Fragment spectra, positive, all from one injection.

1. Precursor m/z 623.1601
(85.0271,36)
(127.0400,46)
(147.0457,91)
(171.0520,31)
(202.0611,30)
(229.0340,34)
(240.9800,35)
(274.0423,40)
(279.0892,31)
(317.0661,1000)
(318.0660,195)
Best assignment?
The ion is C28H31O16+. Observed at 3.0 min.
Peak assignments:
  127.0400 = C6H7O3+
  317.0661 = C16H13O7+

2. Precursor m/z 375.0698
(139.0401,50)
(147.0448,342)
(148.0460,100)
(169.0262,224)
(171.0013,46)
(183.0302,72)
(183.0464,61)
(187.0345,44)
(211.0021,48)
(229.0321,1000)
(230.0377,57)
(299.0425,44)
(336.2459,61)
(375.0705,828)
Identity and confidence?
Ion C16H16NaO9+, likely [M+Na]+ of C16H16O9; structure open. Observed at 2.9 min.
Peak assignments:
  147.0448 = C9H7O2+
  169.0262 = C9H6NaO2+
  187.0345 = C9H8NaO3+ (C7H8O6 lost)
  375.0705 = precursor
Structure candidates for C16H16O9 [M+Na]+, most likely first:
  COC(=O)C(CC(=O)O)C(OC(=O)C=Cc1ccc(O)cc1)C(=O)O (in silico) 10%
  COC(=O)CC(C(=O)O)C(OC(=O)C=Cc1ccc(O)cc1)C(=O)O 9%
  not listed 81%

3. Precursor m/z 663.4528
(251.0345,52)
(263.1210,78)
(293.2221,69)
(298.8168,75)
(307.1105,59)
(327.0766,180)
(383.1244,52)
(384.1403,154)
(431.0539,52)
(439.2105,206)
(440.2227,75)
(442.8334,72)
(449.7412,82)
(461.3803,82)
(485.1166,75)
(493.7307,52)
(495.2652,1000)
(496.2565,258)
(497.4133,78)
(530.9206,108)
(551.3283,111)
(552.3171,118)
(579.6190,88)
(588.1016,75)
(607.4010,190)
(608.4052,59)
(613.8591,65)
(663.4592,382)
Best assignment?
Ion C42H64O4P+, likely [M+H]+ of C42H63O4P; structure open. Observed at 11.5 min.
Peak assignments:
  293.2221 = C15H34O3P+
  327.0766 = C18H16O4P+
  461.3803 = C33H49O+
  495.2652 = C30H40O4P+ (C12H24 lost)
  551.3283 = C34H48O4P+ (C8H16 lost)
  663.4592 = precursor
Structure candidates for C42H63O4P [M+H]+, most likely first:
  Tris(2,4-di-tert-butylphenyl)phosphate, CC(C)(C)c1ccc(OP(=O)(Oc2ccc(C(C)(C)C)cc2C(C)(C)C)Oc2ccc(C(C)(C)C)cc2C(C)(C)C)c(C(C)(C)C)c1 34%
  tris(2,6-ditert-butylphenyl) phosphate, CC(C)(C)c1cccc(C(C)(C)C)c1OP(=O)(Oc1c(C(C)(C)C)cccc1C(C)(C)C)Oc1c(C(C)(C)C)cccc1C(C)(C)C 3%
  not listed 63%

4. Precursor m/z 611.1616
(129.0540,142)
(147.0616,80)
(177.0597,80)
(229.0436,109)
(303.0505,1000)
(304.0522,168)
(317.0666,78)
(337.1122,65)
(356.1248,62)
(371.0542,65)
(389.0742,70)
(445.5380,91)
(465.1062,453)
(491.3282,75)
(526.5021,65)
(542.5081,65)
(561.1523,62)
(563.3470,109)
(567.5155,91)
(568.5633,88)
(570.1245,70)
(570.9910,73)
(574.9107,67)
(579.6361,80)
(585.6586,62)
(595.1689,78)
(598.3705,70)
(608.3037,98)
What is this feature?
The ion is C27H31O16+. Observed at 2.4 min.
Peak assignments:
  129.0540 = C6H9O3+
  303.0505 = C15H11O7+
  317.0666 = C16H13O7+
  337.1122 = C13H21O10+

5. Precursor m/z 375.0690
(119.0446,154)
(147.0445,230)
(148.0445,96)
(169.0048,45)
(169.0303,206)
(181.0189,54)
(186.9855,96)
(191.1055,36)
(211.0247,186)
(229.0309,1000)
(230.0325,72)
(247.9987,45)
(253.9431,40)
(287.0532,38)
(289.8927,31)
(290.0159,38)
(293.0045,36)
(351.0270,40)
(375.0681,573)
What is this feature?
Ion C16H16NaO9+, likely [M+Na]+ of C16H16O9; structure open. Observed at 2.9 min.
Peak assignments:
  147.0445 = C9H7O2+
  211.0247 = C9H7O6+ (C7H9NaO3 lost)
  229.0309 = C7H10NaO7+ (C9H6O2 lost)
  375.0681 = precursor
Structure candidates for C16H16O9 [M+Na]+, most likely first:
  COC(=O)CC(C(=O)O)C(OC(=O)C=Cc1ccc(O)cc1)C(=O)O 17%
  COC(=O)C(CC(=O)O)C(OC(=O)C=Cc1ccc(O)cc1)C(=O)O (in silico) 7%
  not listed 76%

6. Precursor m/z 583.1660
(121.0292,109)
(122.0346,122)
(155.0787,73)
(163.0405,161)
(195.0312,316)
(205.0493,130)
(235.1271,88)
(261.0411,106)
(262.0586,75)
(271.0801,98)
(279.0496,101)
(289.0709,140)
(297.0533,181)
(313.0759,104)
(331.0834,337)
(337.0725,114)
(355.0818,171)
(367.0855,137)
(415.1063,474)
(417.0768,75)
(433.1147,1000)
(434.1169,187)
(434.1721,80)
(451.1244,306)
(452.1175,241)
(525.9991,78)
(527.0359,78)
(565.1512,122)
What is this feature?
Ion C26H31O15+, likely [M+H]+ of C26H30O15; structure open. Observed at 1.8 min.
Peak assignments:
  121.0292 = C7H5O2+
  205.0493 = C11H9O4+
  271.0801 = C12H15O7+
  279.0496 = C13H11O7+
  289.0709 = C15H13O6+
  313.0759 = C10H17O11+
  331.0834 = C10H19O12+
  355.0818 = C19H15O7+
  367.0855 = C13H19O12+
  415.1063 = C14H23O14+ (C12H8O lost)
  451.1244 = C21H23O11+ (C5H8O4 lost)
  565.1512 = C26H29O14+ (H2O lost)

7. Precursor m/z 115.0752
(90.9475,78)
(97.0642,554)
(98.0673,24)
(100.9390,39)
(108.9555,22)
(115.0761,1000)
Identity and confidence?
Ion C6H11O2+, likely [M+H]+ of C6H10O2; structure open. Observed at 1.5 min.
Peak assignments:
  97.0642 = C6H9O+ (H2O lost)
  115.0761 = precursor
Structure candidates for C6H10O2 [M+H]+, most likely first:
  Caprolactone, O=C1CCCCCO1 31%
  5-Hexanolide, CC1CCCC(=O)O1 4%
  Hexane-2,5-dione, CC(=O)CCC(C)=O 4%
  Gamma-Caprolactone, CCC1CCC(=O)O1 3%
  not listed 58%

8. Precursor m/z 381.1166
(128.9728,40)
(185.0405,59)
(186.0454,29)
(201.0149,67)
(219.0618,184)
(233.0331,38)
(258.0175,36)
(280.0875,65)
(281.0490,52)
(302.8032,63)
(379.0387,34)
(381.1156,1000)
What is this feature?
The ion is C16H22NaO9+. Observed at 2.0 min.
Peak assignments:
  185.0405 = C6H10NaO5+ (C10H12O4 lost)
  201.0149 = C9H6NaO4+ (C7H16O5 lost)
  219.0618 = C10H12NaO4+ (C6H10O5 lost)
  381.1156 = precursor

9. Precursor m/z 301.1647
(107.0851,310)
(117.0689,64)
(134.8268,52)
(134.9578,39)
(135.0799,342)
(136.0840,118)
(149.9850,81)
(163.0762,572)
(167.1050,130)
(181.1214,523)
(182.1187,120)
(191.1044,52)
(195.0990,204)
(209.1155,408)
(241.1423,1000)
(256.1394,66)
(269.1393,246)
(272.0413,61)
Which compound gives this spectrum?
Ion C15H25O6+, likely [M+H]+ of C15H24O6; structure open. Observed at 5.7 min.
Peak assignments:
  107.0851 = C8H11+ (C7H14O6 lost)
  117.0689 = C9H9+ (C6H16O6 lost)
  135.0799 = C9H11O+ (C6H14O5 lost)
  163.0762 = C10H11O2+ (C5H14O4 lost)
  167.1050 = C10H15O2+ (C5H10O4 lost)
  181.1214 = C11H17O2+ (C4H8O4 lost)
  209.1155 = C12H17O3+ (C3H8O3 lost)
  241.1423 = C13H21O4+ (C2H4O2 lost)
  269.1393 = C14H21O5+ (CH4O lost)

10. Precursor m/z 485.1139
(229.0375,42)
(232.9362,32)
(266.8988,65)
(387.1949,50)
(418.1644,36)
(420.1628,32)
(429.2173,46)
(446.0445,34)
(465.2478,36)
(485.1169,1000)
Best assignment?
Unknown. Observed at 9.3 min.

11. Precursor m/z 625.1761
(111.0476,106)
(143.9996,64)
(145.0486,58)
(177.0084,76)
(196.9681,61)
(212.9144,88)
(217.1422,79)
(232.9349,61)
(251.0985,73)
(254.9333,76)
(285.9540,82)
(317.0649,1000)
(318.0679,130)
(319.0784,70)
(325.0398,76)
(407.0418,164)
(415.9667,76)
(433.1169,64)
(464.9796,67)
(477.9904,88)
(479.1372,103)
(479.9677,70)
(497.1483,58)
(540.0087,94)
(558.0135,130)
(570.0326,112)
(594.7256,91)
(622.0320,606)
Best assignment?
The ion is C28H33O16+. Likely class: Flavonoids. Observed at 2.7 min.
Peak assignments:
  145.0486 = C6H9O4+
  217.1422 = C11H21O4+
  317.0649 = C16H13O7+
  319.0784 = C16H15O7+
  325.0398 = C10H13O12+
  407.0418 = C14H15O14+
  433.1169 = C14H25O15+ (C14H8O lost)
  479.1372 = C19H27O14+ (C9H6O2 lost)

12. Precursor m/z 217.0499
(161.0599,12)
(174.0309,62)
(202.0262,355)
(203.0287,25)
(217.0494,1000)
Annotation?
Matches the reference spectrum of Bergapten. Formula C12H8O4, ion [M+H]+, structure COc1c2ccoc2cc2oc(=O)ccc12. Observed at 4.4 min.
Peak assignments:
  161.0599 = C10H9O2+ (C2O2 lost)
  217.0494 = precursor

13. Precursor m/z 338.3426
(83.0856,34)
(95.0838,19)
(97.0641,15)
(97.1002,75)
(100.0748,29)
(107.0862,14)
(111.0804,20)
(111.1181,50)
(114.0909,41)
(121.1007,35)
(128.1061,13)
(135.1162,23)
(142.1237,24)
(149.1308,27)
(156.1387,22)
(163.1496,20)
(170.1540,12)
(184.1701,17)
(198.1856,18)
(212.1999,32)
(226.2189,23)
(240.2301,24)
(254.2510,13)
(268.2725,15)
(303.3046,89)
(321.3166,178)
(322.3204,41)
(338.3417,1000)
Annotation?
Ion C22H44NO+, likely [M+H]+ of C22H43NO; structure open. Likely class: Fatty Acyls. Observed at 11.4 min.
Peak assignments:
  83.0856 = C6H11+
  97.0641 = C6H9O+
  97.1002 = C7H13+
  100.0748 = C5H10NO+
  107.0862 = C8H11+
  111.0804 = C7H11O+
  114.0909 = C6H12NO+
  121.1007 = C9H13+
  128.1061 = C7H14NO+
  135.1162 = C10H15+
  149.1308 = C11H17+ (C11H27NO lost)
  156.1387 = C9H18NO+ (C13H26 lost)
  170.1540 = C10H20NO+ (C12H24 lost)
  184.1701 = C11H22NO+ (C11H22 lost)
  198.1856 = C12H24NO+ (C10H20 lost)
  212.1999 = C13H26NO+ (C9H18 lost)
  240.2301 = C15H30NO+ (C7H14 lost)
  303.3046 = C22H39+ (H2O + NH3 lost)
  321.3166 = C22H41O+ (NH3 lost)
  338.3417 = precursor

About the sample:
Organism: Citrus medica
Acquired on: maXis 4G
Extract: ethanol
Material: leaf
Strain: Citron
Dataset: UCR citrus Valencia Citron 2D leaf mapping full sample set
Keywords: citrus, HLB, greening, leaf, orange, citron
